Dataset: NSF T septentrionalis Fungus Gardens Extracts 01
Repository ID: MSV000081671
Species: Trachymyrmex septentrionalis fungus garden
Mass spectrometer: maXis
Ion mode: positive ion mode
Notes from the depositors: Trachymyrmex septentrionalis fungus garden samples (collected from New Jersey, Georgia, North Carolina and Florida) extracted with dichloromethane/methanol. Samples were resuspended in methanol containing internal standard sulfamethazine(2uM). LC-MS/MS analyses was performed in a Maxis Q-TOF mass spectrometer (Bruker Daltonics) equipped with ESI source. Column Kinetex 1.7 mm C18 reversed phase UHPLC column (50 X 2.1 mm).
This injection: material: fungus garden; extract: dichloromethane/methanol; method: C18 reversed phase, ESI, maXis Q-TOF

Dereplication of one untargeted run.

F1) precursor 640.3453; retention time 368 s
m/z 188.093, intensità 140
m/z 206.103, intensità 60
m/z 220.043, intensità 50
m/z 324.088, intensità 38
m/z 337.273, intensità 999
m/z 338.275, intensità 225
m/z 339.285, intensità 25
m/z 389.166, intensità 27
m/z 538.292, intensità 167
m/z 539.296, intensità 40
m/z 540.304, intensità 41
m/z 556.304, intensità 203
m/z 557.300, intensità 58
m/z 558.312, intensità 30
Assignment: Ion C29H55NO12P+, likely [M+H]+ of C29H54NO12P; structure open. Likely class: Glycerophospholipids.
Assigned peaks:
  206.103 = C8H16NO5+
  337.273 = C21H37O3+
  538.292 = C28H45NO7P+
  556.304 = C28H47NO8P+
Structure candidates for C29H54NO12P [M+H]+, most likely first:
  CCCCCC=CCC=CCCCCCCCC(=O)OCC(O)COP(=O)(O)OCCNCC1(O)OCC(O)C(O)C1O: 0.44
  CCCCCC=CCC=CCCCCCCCC(=O)OC(CO)COP(=O)(O)OCCNCC1(O)OCC(O)C(O)C1O: 0.27
  Hexosyl LPE 18:2, CCCCCC=CCC=CCCCCCCCC(=O)OC(CO)COP(=O)(O)OCCNC1OC(CO)C(O)C(O)C1O: 0.06
  none of these: 0.23

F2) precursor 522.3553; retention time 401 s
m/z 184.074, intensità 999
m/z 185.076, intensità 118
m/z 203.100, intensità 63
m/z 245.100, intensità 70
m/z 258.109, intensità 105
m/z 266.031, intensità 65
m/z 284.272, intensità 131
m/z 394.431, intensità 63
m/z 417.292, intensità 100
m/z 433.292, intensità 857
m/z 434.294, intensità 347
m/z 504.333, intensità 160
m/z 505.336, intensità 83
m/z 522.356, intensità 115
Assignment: The ion is C26H53NO7P+. Likely class: Glycerophospholipids.
Assigned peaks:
  184.074 = C5H15NO4P+
  258.109 = C8H21NO6P+
  522.356 = C26H53NO7P+ precursor

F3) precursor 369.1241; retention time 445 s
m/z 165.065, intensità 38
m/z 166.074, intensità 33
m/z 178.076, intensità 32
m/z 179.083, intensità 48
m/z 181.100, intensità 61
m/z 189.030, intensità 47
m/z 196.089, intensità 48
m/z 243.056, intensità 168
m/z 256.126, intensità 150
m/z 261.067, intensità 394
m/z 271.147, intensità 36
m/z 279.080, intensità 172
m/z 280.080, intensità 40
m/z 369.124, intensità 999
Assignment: Ion C21H22O4P+, likely [M+H]+ of C21H21O4P; structure open.
Assigned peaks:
  181.100 = C14H13+
  196.089 = C14H12O+•
  261.067 = C14H14O3P+
  271.147 = C21H19+
  279.080 = C21H11O+
  369.124 = C21H22O4P+ precursor
Structure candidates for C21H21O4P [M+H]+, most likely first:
  Tris(4-methylphenyl) phosphate, Cc1ccc(OP(=O)(Oc2ccc(C)cc2)Oc2ccc(C)cc2)cc1: 0.23
  Tri-o-tolyl phosphate, Cc1ccccc1OP(=O)(Oc1ccccc1C)Oc1ccccc1C: 0.13
  Tri-m-Tolyl Phosphate, Cc1cccc(OP(=O)(Oc2cccc(C)c2)Oc2cccc(C)c2)c1: 0.12
  none of these: 0.52

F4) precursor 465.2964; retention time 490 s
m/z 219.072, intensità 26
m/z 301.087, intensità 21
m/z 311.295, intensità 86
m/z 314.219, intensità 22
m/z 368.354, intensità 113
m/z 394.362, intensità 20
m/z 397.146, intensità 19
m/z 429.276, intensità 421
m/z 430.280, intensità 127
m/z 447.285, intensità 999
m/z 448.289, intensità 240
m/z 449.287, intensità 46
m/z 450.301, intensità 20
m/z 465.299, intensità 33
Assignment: The ion is C28H42NaO4+. This ion alone may not settle the call.
Assigned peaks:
  311.295 = C20H39O2+
  447.285 = C28H40NaO3+
  465.299 = C28H42NaO4+ precursor

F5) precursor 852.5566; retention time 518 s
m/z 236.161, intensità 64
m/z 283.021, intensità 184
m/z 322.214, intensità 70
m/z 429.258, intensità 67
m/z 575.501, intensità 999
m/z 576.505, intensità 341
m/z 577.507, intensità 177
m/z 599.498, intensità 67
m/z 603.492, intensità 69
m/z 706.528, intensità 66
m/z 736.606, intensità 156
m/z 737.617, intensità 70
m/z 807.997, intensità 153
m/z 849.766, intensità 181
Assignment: Level 3: PI 34:2 | C43H79O13P | [M+NH4]+.
Assigned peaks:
  283.021 = C8H12O9P+
  322.214 = C15H33NO4P+
  429.258 = C33H33+
  575.501 = C37H67O4+

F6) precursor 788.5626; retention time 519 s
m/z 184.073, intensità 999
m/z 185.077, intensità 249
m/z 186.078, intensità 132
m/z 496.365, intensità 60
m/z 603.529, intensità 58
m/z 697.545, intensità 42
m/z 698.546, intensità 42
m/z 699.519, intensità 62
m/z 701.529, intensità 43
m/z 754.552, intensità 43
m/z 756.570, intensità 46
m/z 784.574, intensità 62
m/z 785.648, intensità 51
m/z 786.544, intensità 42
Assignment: Lipid: PC O-38:8 (C46H78NO7P, [M+H]+). Sum composition; the individual chains are not resolved.
Assigned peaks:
  184.073 = C5H15NO4P+

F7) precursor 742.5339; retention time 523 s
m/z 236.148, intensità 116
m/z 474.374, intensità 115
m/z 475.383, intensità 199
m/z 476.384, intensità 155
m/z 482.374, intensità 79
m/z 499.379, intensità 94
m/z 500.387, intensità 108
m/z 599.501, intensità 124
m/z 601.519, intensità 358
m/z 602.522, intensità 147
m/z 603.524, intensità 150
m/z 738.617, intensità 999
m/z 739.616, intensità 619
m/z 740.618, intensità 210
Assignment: phosphatidylethanolamine; PE 36:3; C41H76NO8P; [M+H]+.
Assigned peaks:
  236.148 = C10H22NO5+
  476.384 = C26H55NO4P+
  482.374 = C28H53NO3P+
  500.387 = C28H55NO4P+
  599.501 = C39H67O4+
  601.519 = C39H69O4+

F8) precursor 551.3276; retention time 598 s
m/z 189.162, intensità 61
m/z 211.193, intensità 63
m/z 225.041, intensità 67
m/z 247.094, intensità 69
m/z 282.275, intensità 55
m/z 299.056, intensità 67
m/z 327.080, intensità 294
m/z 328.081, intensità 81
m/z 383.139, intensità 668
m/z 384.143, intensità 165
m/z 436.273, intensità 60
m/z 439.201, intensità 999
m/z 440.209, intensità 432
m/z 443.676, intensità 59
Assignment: Ion C34H48O4P+, likely [M+H]+ of C34H47O4P; structure open.
Assigned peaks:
  383.139 = C22H24O4P+
  439.201 = C26H32O4P+
  440.209 = C26H33O4P+•
Structure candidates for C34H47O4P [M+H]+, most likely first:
  bis(2,4-ditert-butylphenyl) phenyl phosphate, CC(C)(C)c1ccc(OP(=O)(Oc2ccccc2)Oc2ccc(C(C)(C)C)cc2C(C)(C)C)c(C(C)(C)C)c1: 0.21
  CC(C)(C)c1ccc(OP(=O)(Oc2ccc(C(C)(C)C)cc2)Oc2ccc(C(C)(C)C)cc2C(C)(C)C)cc1 (in silico): 0.03
  none of these: 0.76

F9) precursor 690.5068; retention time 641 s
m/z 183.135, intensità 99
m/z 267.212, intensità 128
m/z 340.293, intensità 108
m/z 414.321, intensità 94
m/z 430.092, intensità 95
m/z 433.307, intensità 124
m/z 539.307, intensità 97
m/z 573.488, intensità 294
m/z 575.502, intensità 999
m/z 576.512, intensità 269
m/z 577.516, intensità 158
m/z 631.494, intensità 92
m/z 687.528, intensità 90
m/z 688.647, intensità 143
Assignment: The ion is C37H73NO8P+. Likely class: Glycerophospholipids.
Assigned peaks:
  267.212 = C20H27+
  414.321 = C23H44NO5+
  433.307 = C23H46O5P+
  576.512 = C33H71NO4P+

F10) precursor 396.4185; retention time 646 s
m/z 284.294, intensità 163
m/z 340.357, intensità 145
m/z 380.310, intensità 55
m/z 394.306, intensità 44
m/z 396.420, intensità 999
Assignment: The ion is C26H54NO+.
Assigned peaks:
  284.294 = C18H38NO+
  340.357 = C22H46NO+
  396.420 = C26H54NO+ precursor
Structure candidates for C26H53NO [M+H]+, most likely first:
  N,N-dibutyloctadecanamide, CCCCCCCCCCCCCCCCCC(=O)N(CCCC)CCCC: 0.26
  16-methyl-N-octylheptadecanamide, CCCCCCCCNC(=O)CCCCCCCCCCCCCCC(C)C: 0.05
  N-octyloctadecanamide, CCCCCCCCCCCCCCCCCC(=O)NCCCCCCCC: 0.04
  none of these: 0.65

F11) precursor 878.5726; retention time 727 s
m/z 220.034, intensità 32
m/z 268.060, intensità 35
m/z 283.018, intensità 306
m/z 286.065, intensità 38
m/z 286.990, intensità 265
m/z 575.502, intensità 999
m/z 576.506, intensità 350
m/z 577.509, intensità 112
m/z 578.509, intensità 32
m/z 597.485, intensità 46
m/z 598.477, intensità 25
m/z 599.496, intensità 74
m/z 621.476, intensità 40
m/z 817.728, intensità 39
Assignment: Ion C45H85NO13P+, likely [M+H]+ of C45H84NO13P; structure open. Likely class: Glycerophospholipids.
Assigned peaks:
  575.502 = C37H67O4+
  597.485 = C32H70O7P+
Structure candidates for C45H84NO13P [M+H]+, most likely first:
  CCCCCC=CCC=CCCCCCCCC(=O)OC(COC(=O)CCCCCCCCCCCCCCC)COP(=O)(O)OCCNCC1(O)OCC(O)C(O)C1O: 0.30
  none of these: 0.70
